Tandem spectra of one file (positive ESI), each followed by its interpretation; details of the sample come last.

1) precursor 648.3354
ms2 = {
    472.3033: (1000, "C26H43NNaO5+ loss of C6H8O6"),
    473.3071: 342,
    648.3388: (147, "C32H51NNaO11+ precursor"),
    454.2909: (43, "C26H41NNaO4+ loss of C6H10O7")
}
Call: C32H51NNaO11+; most likely C32H51NO11 as [M+Na]+. No structure assigned. (p = 0.97). It comes off at 322 s.
Chance of each structure for C32H51NO11 [M+Na]+: Glycochenodeoxycholic acid 3-glucuronide, CC(CCC(=O)NCC(=O)O)C1CCC2C3C(O)CC4CC(OC5OC(C(=O)O)C(O)C(O)C5O)CCC4(C)C3CCC12C, p=14%; CC(CCC(=O)NCC(=O)O)C1CCC2C3CCC4CC(OC5OC(C(=O)O)C(O)C(O)C5O)CCC4(C)C3CC(O)C12C (in silico), p=10%; other, p=76%

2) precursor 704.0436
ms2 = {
    644.0089: (1000, "C18H18ClF3NO19+ loss of CH4N2O"),
    645.0189: (161, "C18H19ClF3NO19+•"),
    602.0231: 102,
    582.0133: 41,
    646.0138: 34
}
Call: Best formula C19H21ClF3N3O20 as [M+H]+; not identified further. It comes off at 6 s.

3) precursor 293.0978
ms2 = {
    132.0652: (1000, "C5H10NO3+ loss of C5H7NO5"),
    160.0600: (473, "C6H10NO4+ from *CCN(CC(=O)O)CC(=O)O"),
    114.0547: (221, "C5H8NO2+ loss of C5H9NO6"),
    86.0601: (123, "C4H8NO+"),
    102.0548: (62, "C4H8NO2+ loss of C6H9NO6"),
    88.0393: (60, "C3H6NO2+"),
    133.0684: 54,
    74.0602: (43, "C3H8NO+"),
    161.0635: 31
}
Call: Putatively EDTA (C10H16N2O8, [M+H]+): O=C(O)CN(CCN(CC(=O)O)CC(=O)O)CC(=O)O. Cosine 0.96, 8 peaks. It comes off at 17 s.

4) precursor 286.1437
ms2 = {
    201.0548: (1000, "C12H9O3+ loss of C5H11N"),
    135.0430: (420, "C8H7O2+ loss of C9H13NO"),
    171.0420: 254,
    202.0573: 196,
    143.0494: (178, "C10H7O+ loss of C7H13NO2"),
    115.0542: (164, "C9H7+ loss of C8H13NO3"),
    286.1441: (149, "C17H20NO3+ precursor"),
    151.1008: 113,
    131.0487: 93,
    144.0527: 73,
    117.0688: 72,
    95.0862: 55
}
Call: Tentative: Piperine (C17H19NO3, [M+H]+), O=C(C=CC=Cc1ccc2c(c1)OCO2)N1CCCCC1, or a close isomer. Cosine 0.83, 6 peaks. It comes off at 364 s.

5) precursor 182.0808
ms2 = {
    91.0542: (1000, "C7H7+ benzyl/tropylium"),
    136.0753: (611, "C8H10NO+ tyrosine immonium"),
    119.0489: (601, "C8H7O+ loss of CH5NO2"),
    123.0435: (488, "C7H7O2+ loss of C2H5NO"),
    95.0489: (408, "C6H7O+ from *c1ccc(O)cc1"),
    107.0488: (179, "C7H7O+ hydroxybenzyl"),
    147.0437: (68, "C9H7O2+ loss of H2O + NH3"),
    92.0577: 67,
    118.0646: (66, "C8H8N+ loss of CH2O2 + H2O"),
    137.0788: 57,
    77.0387: (56, "C6H5+ phenyl"),
    120.0528: 51,
    109.0649: (39, "C7H9O+ from *Cc1ccc(O)cc1"),
    124.0467: 31
}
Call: Level 2: Tyrosine | C9H11NO3 | [M+H]+ | NC(Cc1ccc(O)cc1)C(=O)O. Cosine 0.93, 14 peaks. It comes off at 20 s.

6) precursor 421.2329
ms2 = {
    421.2315: (1000, "C18H39NaO7P+ precursor"),
    321.1436: (791, "C12H27NaO6P+ loss of C6H12O"),
    146.9815: (668, "C2H5NaO4P+"),
    419.1844: 531,
    221.0549: (369, "C6H15NaO5P+"),
    203.0453: 152,
    322.1457: 131,
    285.1132: 74,
    141.0874: 58,
    323.1479: 41
}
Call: C18H39NaO7P+; most likely C18H39O7P as [M+Na]+. No structure assigned. (p = 0.97). It comes off at 441 s.
Chance of each structure for C18H39O7P [M+Na]+: Tri(butoxyethyl)phosphate, CCCCOCCOP(=O)(OCCOCCCC)OCCOCCCC, p=17%; other, p=83%

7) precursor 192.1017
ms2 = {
    192.1009: (1000, "C11H14NO2+ precursor"),
    150.0905: (680, "C9H12NO+ loss of C2H2O"),
    134.0594: (377, "C8H8NO+ loss of C3H6O"),
    107.0477: 249,
    135.0443: (226, "C8H7O2+ loss of C3H7N"),
    108.0801: (217, "C7H10N+ loss of C4H4O2"),
    107.0730: (157, "C7H9N+•"),
    181.0712: 127,
    106.0641: (117, "C7H8N+ loss of C4H6O2"),
    122.0590: (66, "C7H8NO+ loss of C4H6O"),
    149.0838: 54,
    164.0701: (43, "C9H10NO2+ loss of C2H4"),
    151.0936: 39
}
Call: Ion formula C11H14NO2+; adduct and structure open. (p = 1.00). It comes off at 177 s.

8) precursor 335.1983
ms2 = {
    105.0697: (1000, "C8H9+"),
    335.1979: (285, "C19H23N6+ precursor"),
    243.1358: (115, "C12H15N6+ loss of C7H8"),
    231.1372: 87,
    106.0743: 50,
    229.1199: 37
}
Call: C19H23N6+; most likely C19H22N6 as [M+H]+. No structure assigned. (p = 0.98). It comes off at 330 s.
Chance of each structure for C19H22N6 [M+H]+: 2-N,4-N-bis(2-phenylethyl)-1,3,5-triazine-2,4,6-triamine, Nc1nc(NCCc2ccccc2)nc(NCCc2ccccc2)n1, p=5%; Cc1ccccc1CNc1nc(N)nc(NCc2ccccc2C)n1 (in silico), p=5%; Cc1ccc(CNc2nc(N)nc(NCc3ccc(C)cc3)n2)cc1 (in silico), p=3%; other, p=87%

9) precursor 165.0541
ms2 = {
    95.0489: (1000, "C6H7O+ loss of C3H2O2"),
    91.0543: (562, "C7H7+ loss of C2H2O3"),
    123.0440: (433, "C7H7O2+ loss of C2H2O"),
    77.0383: (324, "C6H5+ loss of C3H4O3"),
    84.9599: 303,
    119.0496: (258, "C8H7O+ loss of CH2O2"),
    92.0520: 66,
    120.0546: 65,
    105.0417: 55,
    110.9763: 52,
    109.0673: 45,
    148.0759: 44,
    78.0413: 40,
    110.0575: 37,
    122.0596: 35,
    103.0507: 33,
    65.0413: 33,
    104.0592: 31,
    120.0796: 31,
    107.0522: 31
}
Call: Ion formula C9H9O3+; adduct and structure open. (p = 1.00). It comes off at 21 s.

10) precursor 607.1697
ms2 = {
    315.0808: 1000,
    316.0796: 142,
    169.0339: 105,
    237.0001: (61, "C8H6NaO7+"),
    403.0086: 58,
    213.0013: 52,
    265.0569: 50,
    331.0400: (46, "C11H11N2O10+"),
    267.0561: 44,
    170.0400: 42,
    317.0810: 42
}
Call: Ion formula C20H32N4NaO16+; adduct and structure open. Another ion of the same compound would help confirm this. (p = 0.92). It comes off at 20 s.

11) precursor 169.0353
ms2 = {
    141.0402: (1000, "C4H5N4O2+ loss of CO"),
    169.0351: (708, "C5H5N4O3+ precursor"),
    152.0087: 680,
    96.0187: (611, "C3H2N3O+ loss of C2H3NO2"),
    126.0292: (588, "C4H4N3O2+ loss of HNCO"),
    124.0126: 202,
    98.0349: (189, "C3H4N3O+ loss of C2HNO2"),
    151.0247: (170, "C5H3N4O2+ loss of H2O"),
    122.0609: 163,
    70.0402: 134,
    69.0065: 100,
    128.9860: 94,
    142.0401: 91,
    123.0307: (67, "C4H3N4O+ loss of CH2O2"),
    110.9766: 59,
    84.9602: 56,
    97.0190: 52,
    108.0204: 39,
    146.9948: 34,
    123.0609: 34,
    131.0098: 33,
    127.0334: 31
}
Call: Tentative: Uric acid (C5H4N4O3, [M+H]+), [nH]1c(=O)[nH]c2[nH]c(=O)[nH]c2c1=O, or a close isomer. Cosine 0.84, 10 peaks. It comes off at 20 s.

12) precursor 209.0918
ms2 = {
    146.0597: (1000, "C9H8NO+ loss of CH5NO2"),
    118.0652: (726, "C8H8N+ loss of C2H5NO3"),
    120.0443: (596, "C7H6NO+ from *C(=O)c1ccccc1N"),
    174.0549: (483, "C10H8NO2+ loss of H2O + NH3"),
    94.0647: (397, "C6H8N+ from *c1ccccc1N"),
    132.0432: 383,
    147.0637: 167,
    91.0544: (144, "C7H7+ loss of C3H6N2O3"),
    128.0501: (127, "C9H6N+ loss of CH7NO3"),
    136.0755: (111, "C8H10NO+ from *CC(=O)c1ccccc1N"),
    117.0566: (109, "C8H7N+•"),
    104.0472: 104,
    99.0090: 101,
    84.9615: 80,
    120.0689: 68,
    150.0545: 63,
    92.0498: (51, "C6H6N+ from *c1ccccc1N"),
    121.0489: 50
}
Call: [M+H]+, C10H12N2O3, Nc1ccccc1C(=O)CC(N)C(=O)O, Kynurenine [level 2] Stereochemistry is not determined. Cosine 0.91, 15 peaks. It comes off at 32 s.

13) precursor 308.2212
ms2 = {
    308.2213: (1000, "C18H30NO3+ precursor"),
    290.2106: (899, "C18H28NO2+ loss of H2O"),
    291.2160: 221,
    262.2172: (219, "C17H28NO+ loss of CH2O2"),
    122.0600: (144, "C7H8NO+ loss of C11H22O2"),
    192.1354: 99,
    123.0659: 98,
    136.0773: 50,
    234.1816: 46,
    272.2000: (42, "C18H26NO+ loss of 2 H2O")
}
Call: C18H30NO3+; most likely C18H29NO3 as [M+H]+. No structure assigned. (p = 0.98). It comes off at 285 s.

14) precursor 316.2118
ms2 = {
    102.0909: (1000, "C5H12NO+"),
    123.1162: (315, "C9H15+ loss of C7H15NO5"),
    316.2083: (212, "C16H30NO5+ precursor"),
    81.0700: (84, "C6H9+"),
    115.0396: (76, "C5H7O3+"),
    103.0945: 71,
    84.0806: (69, "C5H10N+"),
    95.0838: 54,
    124.1204: 49,
    128.1089: 37
}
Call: C16H30NO5+; most likely C16H29NO5 as [M+H]+. No structure assigned. (p = 0.91). It comes off at 174 s.
Chance of each structure for C16H29NO5 [M+H]+: COC(=O)CCC(=O)OCCN1C(C)(C)CC(O)CC1(C)C, p=11%; CC1(C)CC(OC(=O)CCCC(=O)O)CC(C)(C)N1CCO (in silico), p=3%; COC(=O)CCC(=O)OC1CC(C)(C)N(CCO)C(C)(C)C1 (in silico), p=3%; other, p=83%

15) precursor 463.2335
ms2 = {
    191.1063: (1000, "C12H15O2+"),
    205.1224: (500, "C13H17O2+"),
    217.1221: (366, "C14H17O2+"),
    141.0182: (355, "C6H5O4+"),
    287.2008: (283, "C19H27O2+ loss of C6H8O6"),
    149.0587: (121, "C9H9O2+"),
    231.1382: (112, "C15H19O2+"),
    192.1105: 109,
    461.2533: 107,
    113.0228: (94, "C5H5O3+"),
    165.0904: (93, "C10H13O2+"),
    245.1554: 86,
    288.2041: 79,
    163.0735: 71,
    218.1293: 66,
    206.1257: 61,
    219.1380: (60, "C14H19O2+"),
    367.1371: (45, "C18H23O8+ loss of C7H12"),
    159.0300: 38,
    175.0758: 37,
    285.1828: 37,
    193.1218: 36
}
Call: Ion formula C25H35O8+; adduct and structure open. (p = 0.98). It comes off at 359 s.

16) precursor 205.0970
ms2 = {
    118.0649: (1000, "C8H8N+ from *c1c[nH]c2ccccc12"),
    146.0597: (920, "C9H8NO+ loss of C2H5NO"),
    144.0800: (421, "C10H10N+ loss of CH3NO2"),
    143.0723: (402, "C10H9N+•"),
    132.0803: (277, "C9H10N+ from *Cc1c[nH]c2ccccc12"),
    115.0540: (208, "C9H7+ loss of C2H6N2O2"),
    142.0644: (203, "C10H8N+ loss of CH5NO2"),
    130.0648: (178, "C9H8N+ indolylmethyl (quinolinium)"),
    170.0598: (164, "C11H8NO+ loss of H2O + NH3"),
    159.0913: (161, "C10H11N2+ tryptophan immonium"),
    117.0587: 141,
    188.0701: (114, "C11H10NO2+ loss of NH3"),
    91.0542: (72, "C7H7+ loss of C4H6N2O2"),
    147.0631: 71,
    119.0680: 63,
    145.0828: 33
}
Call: Level 2: Tryptophan | C11H12N2O2 | [M+H]+ | NC(Cc1c[nH]c2ccccc12)C(=O)O A positional isomer or stereoisomer could give the same spectrum. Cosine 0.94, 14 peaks. It comes off at 61 s.

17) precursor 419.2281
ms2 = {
    129.0551: (1000, "C6H9O3+"),
    201.1116: (859, "C10H17O4+"),
    111.0439: (665, "C6H7O2+"),
    101.0593: (402, "C5H9O2+"),
    183.1014: (164, "C10H15O3+"),
    202.1161: 129,
    147.0650: (128, "C6H11O4+"),
    274.2170: 88,
    292.2264: 74,
    130.0561: 73,
    184.1024: 43,
    102.0634: 39,
    293.2278: 38,
    83.0427: 35
}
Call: C20H34O9, [M+H]+: (AA-BD)2 linear or an isomer (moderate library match). O=C(O)CCCCC(=O)OCCCCOC(=O)CCCCC(=O)OCCCCO. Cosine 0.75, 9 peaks. It comes off at 309 s.

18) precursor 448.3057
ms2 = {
    309.2580: (1000, "C23H33+ loss of C3H9NO5"),
    355.2633: (479, "C24H35O2+ loss of C2H7NO3"),
    145.1004: (323, "C11H13+"),
    337.2531: (302, "C24H33O+ loss of C2H9NO4"),
    310.2611: 268,
    199.1491: 218,
    149.1325: (155, "C11H17+"),
    147.1169: (135, "C11H15+"),
    356.2654: 124,
    227.1432: (110, "C16H19O+"),
    373.2719: (106, "C24H37O3+ loss of C2H5NO2"),
    109.0998: 100,
    213.1621: 88,
    412.2859: 88,
    200.1515: 86,
    448.3067: (85, "C26H42NO5+ precursor"),
    185.1334: 85,
    245.1552: 82,
    215.1786: (80, "C16H23+"),
    227.1790: (74, "C17H23+"),
    161.1320: (72, "C12H17+"),
    95.0852: (61, "C7H11+")
}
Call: Ion formula C26H42NO5+; adduct and structure open. (p = 1.00). It comes off at 336 s.

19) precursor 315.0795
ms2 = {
    315.0796: (1000, "C10H16N2NaO8+ precursor"),
    182.0419: (226, "C6H9NNaO4+ loss of C4H7NO4"),
    257.0742: (178, "C8H14N2NaO6+ loss of C2H2O2"),
    239.0643: (39, "C8H12N2NaO5+ loss of C2H4O3"),
    154.0113: (26, "C4H5NNaO4+ loss of C6H11NO4"),
    132.0662: 19,
    183.0456: 18,
    258.0764: 15,
    138.0521: (11, "C5H9NNaO2+ loss of C5H7NO6"),
    80.9475: 11,
    211.0683: 10,
    160.0592: 10,
    256.0665: 9,
    137.1053: 8,
    124.0368: 8,
    156.9326: 7
}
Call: C10H16N2O8, [M+Na]+: EDTA or an isomer (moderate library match). O=C(O)CN(CCN(CC(=O)O)CC(=O)O)CC(=O)O. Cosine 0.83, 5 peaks. It comes off at 16 s.

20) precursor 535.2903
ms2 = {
    359.2561: (1000, "C21H36NaO3+ loss of C6H8O6"),
    360.2582: 279,
    535.2878: (114, "C27H44NaO9+ precursor"),
    377.2630: 69
}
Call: C27H44NaO9+; most likely C27H44O9 as [M+Na]+. No structure assigned. (p = 0.98). It comes off at 317 s.
Chance of each structure for C27H44O9 [M+Na]+: Pregnanetriol 3a-O-b-glucuronide, CC(O)C1(O)CCC2C3CCC4CC(OC5OC(C(=O)O)C(O)C(O)C5O)CCC4(C)C3CCC21C, p=9%; CC(O)C1CCC2C3CC(O)C4CC(OC5OC(C(=O)O)C(O)C(O)C5O)CCC4(C)C3CCC12C, p=4%; other, p=87%

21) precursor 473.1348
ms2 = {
    156.0759: (1000, "C6H10N3O2+"),
    473.1347: (552, "C18H25N4O9S+ precursor"),
    311.0809: (429, "C12H15N4O4S+ loss of C6H10O5"),
    353.0936: (402, "C16H19NO6S+•"),
    108.0436: (264, "C6H6NO+"),
    218.0231: 230,
    254.1000: (175, "C16H16NS+"),
    156.0114: (123, "C6H6NO2S+"),
    122.0586: (120, "C5H6N4+•"),
    252.0872: (107, "C12H14NO5+"),
    236.0929: 98,
    92.0487: (86, "C6H6N+"),
    255.1063: 84,
    354.0937: (83, "C14H16N3O8+ loss of C4H9NOS"),
    109.0462: 75,
    318.0596: 59,
    134.0607: (58, "C8H8NO+"),
    121.0519: 55,
    245.0993: (53, "C15H17OS+"),
    124.0393: (50, "C6H6NO2+"),
    97.0284: (49, "C5H5O2+"),
    157.0772: 48
}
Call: C18H25N4O9S+; most likely C18H24N4O9S as [M+H]+. No structure assigned. (p = 0.98). It comes off at 224 s.
Chance of each structure for C18H24N4O9S [M+H]+: COc1cc(NS(=O)(=O)c2ccc(NC3OC(CO)C(O)C(O)C3O)cc2)nc(OC)n1 (in silico), p=18%; other, p=82%

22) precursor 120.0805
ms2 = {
    103.0537: (1000, "C8H7+ loss of NH3"),
    77.0382: (428, "C6H5+ loss of C2H5N"),
    91.0539: (335, "C7H7+ loss of CH3N"),
    120.0802: (218, "C8H10N+ precursor"),
    95.0485: 106,
    104.0551: 91,
    118.0665: 88,
    105.0439: 87,
    93.0695: (65, "C7H9+ loss of HCN"),
    92.0572: 50,
    102.0456: 44,
    65.0398: 38
}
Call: Ion formula C8H10N+; adduct and structure open. (p = 1.00). It comes off at 32 s.

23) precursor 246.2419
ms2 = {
    246.2427: (1000, "C14H32NO2+ precursor"),
    228.2326: (220, "C14H30NO+ loss of H2O"),
    106.0859: 109,
    88.0749: 98,
    102.0906: 39,
    202.2159: (35, "C12H28NO+ loss of C2H4O"),
    244.2064: 31,
    184.2068: 25,
    70.0663: 24,
    229.2346: 22,
    85.1006: (12, "C6H13+ loss of C8H19NO2")
}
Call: Ion formula C14H32NO2+; adduct and structure open. (p = 1.00). It comes off at 304 s.

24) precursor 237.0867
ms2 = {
    146.0596: (1000, "C9H8NO+ loss of C2H5NO3"),
    136.0753: (399, "C8H10NO+ loss of C3H3NO3"),
    118.0652: (354, "C8H8N+ loss of C3H5NO4"),
    174.0543: (273, "C10H8NO2+ loss of CH5NO2"),
    132.0429: 142,
    120.0441: (138, "C7H6NO+ loss of C4H7NO3"),
    94.0643: (115, "C6H8N+ loss of C5H5NO4"),
    148.0381: (95, "C8H6NO2+ loss of C3H7NO2"),
    91.0549: (75, "C7H7+ loss of C4H6N2O4"),
    128.0493: 57,
    149.0429: 54,
    175.0554: 52,
    147.0622: 49,
    99.0057: 49,
    84.9631: 48
}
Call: Tentative: Formylkynurenine (C11H12N2O4, [M+H]+), NC(CC(=O)c1ccccc1NC=O)C(=O)O, or a close isomer. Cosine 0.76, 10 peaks. It comes off at 35 s.

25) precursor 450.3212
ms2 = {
    414.2998: (1000, "C26H40NO3+ loss of 2 H2O"),
    339.2682: (633, "C24H35O+ loss of C2H9NO4"),
    201.1638: (390, "C15H21+"),
    321.2576: (330, "C24H33+ loss of C2H11NO5"),
    415.3042: 287,
    215.1786: (276, "C16H23+"),
    175.1472: (224, "C13H19+"),
    161.1311: 192,
    158.0814: (180, "C7H12NO3+"),
    340.2723: 169,
    149.1325: (160, "C11H17+"),
    147.1161: (137, "C11H15+"),
    189.1638: (115, "C14H21+"),
    159.1164: (114, "C12H15+"),
    163.1123: (113, "C11H15O+"),
    133.1003: (111, "C10H13+"),
    322.2604: 106,
    211.1481: (105, "C16H19+"),
    135.1160: (102, "C10H15+"),
    252.1591: (100, "C14H22NO3+ loss of C12H22O2"),
    239.1790: (98, "C18H23+"),
    238.1423: (89, "C13H20NO3+")
}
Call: Neutral formula C26H43NO5 ([M+H]+); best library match Glycoursodeoxycholic acid, SMILES CC(CCC(=O)NCC(=O)O)C1CCC2C3C(O)CC4CC(O)CCC4(C)C3CCC12C. The isomer glycodeoxycholic acid (CC(CCC(=O)NCC(=O)O)C1CCC2C3CCC4CC(O)CCC4(C)C3CC(O)C12C) fits about as well. It comes off at 349 s.

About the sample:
Source: Homo sapiens
MS platform: maXis
Preparation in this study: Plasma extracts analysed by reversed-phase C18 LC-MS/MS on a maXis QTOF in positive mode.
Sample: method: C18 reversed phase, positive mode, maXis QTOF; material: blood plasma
Project: ONR - Human-Plasma - QTOF
Tags: human, plasma
Accession: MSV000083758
